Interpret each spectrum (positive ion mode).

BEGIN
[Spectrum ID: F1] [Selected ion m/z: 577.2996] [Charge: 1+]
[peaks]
• 84.044 = 6% (C4H6NO+)
• 84.081 = 6% (C5H10N+)
• 86.096 = 22% (C5H12N+)
• 110.071 = 21% (C5H8N3+)
• 120.081 = 9% (C8H10N+)
• 127.087 = 56% (C6H11N2O+)
• 129.102 = 7% (C6H13N2O+)
• 136.076 = 100% (C8H10NO+)
• 155.082 = 34% (C7H11N2O2+)
• 156.077 = 27% (C6H10N3O2+)
• 181.097 = 36% (C9H13N2O2+)
• 183.149 = 20% (C10H19N2O+)
• 211.144 = 6% (C11H19N2O2+)
• 212.103 = 27% (C9H14N3O3+)
• 229.155 = 76% (C11H21N2O3+)
• 275.103 = 14%
• 286.177 = 83% (C13H24N3O4+)
• 292.130 = 39% (C14H18N3O4+)
• 349.150 = 10% (C16H21N4O5+)
• 351.202 = 6%
• 366.214 = 12%
• 577.301 = 10% (precursor)
END
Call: Ion C27H41N6O8+, likely [M+H]+ of C27H40N6O8; structure open. Likely class: Polypeptides. Estimated probability 0.93. Elutes at 3.4 min.

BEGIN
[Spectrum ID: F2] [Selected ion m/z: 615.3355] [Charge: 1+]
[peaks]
• 84.044 = 4%
• 84.081 = 8% (C5H10N+)
• 86.096 = 20% (C5H12N+)
• 110.071 = 4%
• 120.081 = 5% (C8H10N+)
• 129.102 = 9% (C6H13N2O+)
• 136.076 = 7% (C8H10NO+)
• 159.076 = 8% (C6H11N2O3+)
• 169.133 = 3%
• 183.149 = 91% (C10H19N2O+)
• 187.071 = 5% (C7H11N2O4+)
• 211.144 = 49% (C11H19N2O2+)
• 215.139 = 13% (C10H19N2O3+)
• 233.150 = 7%
• 241.119 = 4%
• 244.130 = 11% (C10H18N3O4+)
• 284.124 = 3%
• 286.140 = 3%
• 312.192 = 10% (C15H26N3O4+)
• 330.203 = 100% (C15H28N3O5+)
• 383.193 = 3%
• 496.277 = 3%
END
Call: Ion C27H47N6O10+, likely [M+H]+ of C27H46N6O10; structure open. Estimated probability 0.99. Elutes at 3.4 min.

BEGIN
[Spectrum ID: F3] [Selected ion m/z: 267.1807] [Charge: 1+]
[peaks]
• 59.049 = 100% (C3H7O+)
• 70.065 = 9%
• 81.044 = 8%
• 86.096 = 8%
• 87.044 = 6% (C4H7O2+)
• 89.059 = 71% (C4H9O2+)
• 96.080 = 6%
• 103.075 = 6% (C5H11O2+)
• 108.080 = 30%
• 112.075 = 10%
• 120.044 = 6%
• 120.081 = 4%
• 122.071 = 12%
• 123.079 = 22%
• 124.087 = 19%
• 136.076 = 8%
• 140.071 = 5%
• 151.098 = 9%
• 168.065 = 13%
• 178.123 = 14%
• 221.165 = 12%
• 224.128 = 16%
END
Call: Ion C12H27O6+, likely [M+H]+ of C12H26O6; structure open. Likely class: Organooxygen compounds. Estimated probability 0.97. Elutes at 3.4 min.

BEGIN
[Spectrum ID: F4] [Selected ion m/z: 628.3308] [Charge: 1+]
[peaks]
• 86.097 = 2%
• 127.087 = 7% (C6H11N2O+)
• 132.102 = 3%
• 141.103 = 2%
• 155.082 = 21% (C7H11N2O2+)
• 159.077 = 4% (C6H11N2O3+)
• 186.124 = 14% (C8H16N3O2+)
• 187.072 = 6% (C7H11N2O4+)
• 197.129 = 6% (C10H17N2O2+)
• 214.119 = 2%
• 243.135 = 16%
• 256.130 = 6%
• 261.145 = 3%
• 284.125 = 45%
• 300.156 = 2%
• 302.136 = 6%
• 318.167 = 5%
• 369.214 = 3%
• 397.209 = 5% (C18H29N4O6+)
• 415.220 = 100% (C18H31N4O7+)
END
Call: Ion C27H46N7O10+, likely [M+H]+ of C27H45N7O10; structure open. Estimated probability 0.98. Elutes at 3.4 min.
Structure candidates for C27H45N7O10 [M+H]+, most likely first: 8% CCC(C)C(NC(=O)C(CCC(=O)O)NC(=O)CNC(=O)C1CCCN1C(=O)C(NC(=O)C(N)CC(N)=O)C(C)C)C(=O)O (in silico); 3% CC(C)CC(NC(=O)C(CCC(=O)O)NC(=O)CNC(=O)C1CCCN1C(=O)C(NC(=O)C(N)CC(N)=O)C(C)C)C(=O)O (in silico); 89% something else

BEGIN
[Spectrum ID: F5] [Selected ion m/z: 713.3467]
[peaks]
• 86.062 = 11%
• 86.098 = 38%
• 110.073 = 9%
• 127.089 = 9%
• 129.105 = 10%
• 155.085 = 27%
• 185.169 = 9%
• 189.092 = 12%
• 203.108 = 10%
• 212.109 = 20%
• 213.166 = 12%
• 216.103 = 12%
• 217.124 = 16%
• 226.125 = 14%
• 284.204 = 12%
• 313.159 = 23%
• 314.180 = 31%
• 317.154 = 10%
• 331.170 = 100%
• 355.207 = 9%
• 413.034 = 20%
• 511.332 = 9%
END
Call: No annotation. Elutes at 3.4 min.

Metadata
Species: Escherichia coli
MS platform: Orbitrap ID-X
Extract: XAD resin
Method: Orbitrap ID-X LC-MS/MS
Study: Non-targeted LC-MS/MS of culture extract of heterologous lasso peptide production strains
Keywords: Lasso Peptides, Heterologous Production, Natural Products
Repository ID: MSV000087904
